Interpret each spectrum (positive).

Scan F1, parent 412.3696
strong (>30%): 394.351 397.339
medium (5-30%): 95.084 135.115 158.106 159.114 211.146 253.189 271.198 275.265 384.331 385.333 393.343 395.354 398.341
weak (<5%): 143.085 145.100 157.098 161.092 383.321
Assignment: No annotation. tR 14.8 min.

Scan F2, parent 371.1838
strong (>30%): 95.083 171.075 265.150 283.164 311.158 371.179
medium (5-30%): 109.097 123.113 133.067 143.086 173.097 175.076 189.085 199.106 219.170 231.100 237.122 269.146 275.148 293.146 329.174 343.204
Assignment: Unassigned. tR 15.2 min.

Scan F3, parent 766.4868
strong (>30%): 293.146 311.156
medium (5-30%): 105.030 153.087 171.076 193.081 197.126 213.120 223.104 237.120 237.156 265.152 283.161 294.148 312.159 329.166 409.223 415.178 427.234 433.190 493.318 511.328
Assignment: No confident match or formula. tR 16.4 min.

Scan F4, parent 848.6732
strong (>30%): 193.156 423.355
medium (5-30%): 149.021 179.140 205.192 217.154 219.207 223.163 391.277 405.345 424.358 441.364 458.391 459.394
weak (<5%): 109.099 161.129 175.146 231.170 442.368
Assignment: Unknown. tR 14.3 min.

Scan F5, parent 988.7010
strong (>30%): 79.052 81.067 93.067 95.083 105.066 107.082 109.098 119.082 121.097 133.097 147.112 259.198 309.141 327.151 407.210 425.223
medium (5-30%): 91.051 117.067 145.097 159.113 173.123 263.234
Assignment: Unassigned. tR 17.0 min.

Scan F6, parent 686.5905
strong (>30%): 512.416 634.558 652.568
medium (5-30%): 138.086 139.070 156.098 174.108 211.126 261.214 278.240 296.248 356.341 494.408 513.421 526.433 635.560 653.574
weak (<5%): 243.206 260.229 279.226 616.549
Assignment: Not annotated. tR 17.0 min.

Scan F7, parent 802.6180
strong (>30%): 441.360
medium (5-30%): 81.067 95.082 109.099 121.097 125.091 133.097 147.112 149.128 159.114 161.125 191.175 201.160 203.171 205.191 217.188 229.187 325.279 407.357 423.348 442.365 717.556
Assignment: Not annotated. tR 17.1 min.

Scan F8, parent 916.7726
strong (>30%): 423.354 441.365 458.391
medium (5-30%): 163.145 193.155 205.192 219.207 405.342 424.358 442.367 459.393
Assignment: Not annotated. tR 14.6 min.

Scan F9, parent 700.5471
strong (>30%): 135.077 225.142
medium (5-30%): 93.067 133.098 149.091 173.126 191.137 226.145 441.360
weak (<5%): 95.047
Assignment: No annotation. tR 17.0 min.

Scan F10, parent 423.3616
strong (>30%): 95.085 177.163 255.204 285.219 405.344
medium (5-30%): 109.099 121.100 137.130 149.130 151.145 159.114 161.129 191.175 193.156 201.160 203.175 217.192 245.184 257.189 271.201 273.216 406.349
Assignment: Unknown. tR 14.4 min.

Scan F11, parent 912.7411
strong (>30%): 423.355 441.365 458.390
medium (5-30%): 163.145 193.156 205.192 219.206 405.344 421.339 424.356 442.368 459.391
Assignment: Unassigned. tR 14.6 min.

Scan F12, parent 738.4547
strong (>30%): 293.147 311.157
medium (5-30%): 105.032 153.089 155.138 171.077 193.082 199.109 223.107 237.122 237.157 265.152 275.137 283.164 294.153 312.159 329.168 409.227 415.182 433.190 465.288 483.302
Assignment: Not annotated. tR 15.2 min.

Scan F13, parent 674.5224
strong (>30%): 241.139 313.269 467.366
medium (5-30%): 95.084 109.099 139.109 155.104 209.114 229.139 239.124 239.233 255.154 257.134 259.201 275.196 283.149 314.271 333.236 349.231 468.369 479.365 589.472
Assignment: Unassigned. tR 14.8 min.

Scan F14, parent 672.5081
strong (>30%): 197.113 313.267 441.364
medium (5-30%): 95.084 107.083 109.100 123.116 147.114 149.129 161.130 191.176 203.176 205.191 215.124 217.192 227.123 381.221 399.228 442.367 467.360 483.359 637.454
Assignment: Unknown. tR 15.1 min.

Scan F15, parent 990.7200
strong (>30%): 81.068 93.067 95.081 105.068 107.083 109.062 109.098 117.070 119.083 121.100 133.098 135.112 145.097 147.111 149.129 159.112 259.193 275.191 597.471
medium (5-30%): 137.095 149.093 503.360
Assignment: Unknown. tR 17.5 min.

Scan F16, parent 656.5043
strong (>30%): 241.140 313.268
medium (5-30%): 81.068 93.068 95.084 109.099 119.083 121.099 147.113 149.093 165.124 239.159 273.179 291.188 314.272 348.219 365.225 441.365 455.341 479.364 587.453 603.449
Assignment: Unknown. tR 14.5 min.

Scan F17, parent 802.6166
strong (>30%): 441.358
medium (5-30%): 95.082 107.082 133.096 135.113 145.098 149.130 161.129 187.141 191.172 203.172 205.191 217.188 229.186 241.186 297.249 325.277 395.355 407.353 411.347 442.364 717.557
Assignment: Unknown. tR 17.1 min.

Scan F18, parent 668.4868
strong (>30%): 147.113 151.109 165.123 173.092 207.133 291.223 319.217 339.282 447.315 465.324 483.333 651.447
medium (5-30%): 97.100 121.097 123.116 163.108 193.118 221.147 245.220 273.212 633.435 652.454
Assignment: Not annotated. tR 15.9 min.

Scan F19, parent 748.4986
strong (>30%): 309.143 327.153
medium (5-30%): 153.088 195.113 211.109 [C15H15O+] 213.123 263.139 279.132 281.148 291.132 297.144 299.157 310.146 311.158 328.157 407.213 425.226 443.235 481.285 499.294 [C26H43O9+] 597.368 [C32H53O10+] 731.460
Assignment: Ion formula C42H70NO10+; adduct and structure open. Confidence 0.97. tR 14.4 min.

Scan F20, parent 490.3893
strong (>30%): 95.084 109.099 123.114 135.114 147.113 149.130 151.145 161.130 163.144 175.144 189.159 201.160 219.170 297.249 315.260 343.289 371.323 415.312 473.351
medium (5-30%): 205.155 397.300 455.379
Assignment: No confident match or formula. tR 15.2 min.

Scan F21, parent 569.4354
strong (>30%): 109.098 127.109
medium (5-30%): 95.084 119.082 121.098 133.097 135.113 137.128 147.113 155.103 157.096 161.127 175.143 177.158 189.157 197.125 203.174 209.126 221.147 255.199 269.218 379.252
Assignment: Not annotated. tR 17.3 min.

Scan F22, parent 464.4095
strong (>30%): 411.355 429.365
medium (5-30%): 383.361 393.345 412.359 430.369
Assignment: Unknown. tR 14.4 min.

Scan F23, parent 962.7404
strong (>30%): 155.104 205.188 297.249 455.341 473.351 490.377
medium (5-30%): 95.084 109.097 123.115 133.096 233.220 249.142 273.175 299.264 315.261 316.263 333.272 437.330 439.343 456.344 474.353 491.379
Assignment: Unassigned. tR 16.0 min.

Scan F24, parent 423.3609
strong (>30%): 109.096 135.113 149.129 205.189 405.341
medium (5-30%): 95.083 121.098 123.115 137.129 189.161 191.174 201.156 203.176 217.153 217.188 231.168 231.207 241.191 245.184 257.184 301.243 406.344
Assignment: No confident match or formula. tR 16.2 min.

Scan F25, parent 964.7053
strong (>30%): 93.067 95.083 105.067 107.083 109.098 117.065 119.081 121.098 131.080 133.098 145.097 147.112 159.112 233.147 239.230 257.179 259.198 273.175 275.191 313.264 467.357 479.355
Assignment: Not annotated. tR 17.5 min.

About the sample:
Source: Euphorbia cyparissias
Acquired on: Maxis II q-TOF
Preparation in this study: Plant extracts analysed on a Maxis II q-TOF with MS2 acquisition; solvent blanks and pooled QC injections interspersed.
Title: Various plant parts
Keywords: Euphorbia, LC-MS
Accession: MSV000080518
